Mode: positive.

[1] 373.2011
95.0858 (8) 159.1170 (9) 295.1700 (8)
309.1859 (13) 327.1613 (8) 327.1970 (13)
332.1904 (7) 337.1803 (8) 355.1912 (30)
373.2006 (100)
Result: The ion is C22H29O5+. RT = 542 s.
Annotated peaks: 95.0858 C7H11+; 159.1170 C12H15+; 295.1700 C20H23O2+ loss of C2H6O3; 309.1859 C21H25O2+ loss of CH2O2 + H2O; 337.1803 C22H25O3+ loss of 2 H2O; 355.1912 C22H27O4+ loss of H2O; 373.2006 C22H29O5+ (precursor)

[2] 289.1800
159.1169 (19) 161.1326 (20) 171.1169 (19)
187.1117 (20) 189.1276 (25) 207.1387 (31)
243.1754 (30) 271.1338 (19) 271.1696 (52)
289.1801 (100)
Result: The ion is C18H25O3+. RT = 540 s.
Annotated peaks: 159.1169 C12H15+; 161.1326 C12H17+; 171.1169 C13H15+; 187.1117 C13H15O+; 189.1276 C13H17O+; 207.1387 C13H19O2+ loss of C5H6O; 243.1754 C17H23O+ loss of CH2O2; 271.1696 C18H23O2+ loss of H2O; 289.1801 C18H25O3+ (precursor)

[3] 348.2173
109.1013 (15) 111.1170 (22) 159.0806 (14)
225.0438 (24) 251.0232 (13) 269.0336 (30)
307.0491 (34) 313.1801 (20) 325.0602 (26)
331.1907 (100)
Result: C20H30NO4+; most likely C20H26O4 as [M+NH4]+. No structure assigned. RT = 540 s.
Annotated peaks: 109.1013 C8H13+; 111.1170 C8H15+; 159.0806 C11H11O+; 313.1801 C20H25O3+ loss of H2O + NH3; 331.1907 C20H27O4+ loss of NH3

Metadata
Mass spectrometer: Q Exactive
Run type: pooled QC
Method: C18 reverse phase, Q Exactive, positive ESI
Dataset: Lab ETNP 2017 and 2018
Accession: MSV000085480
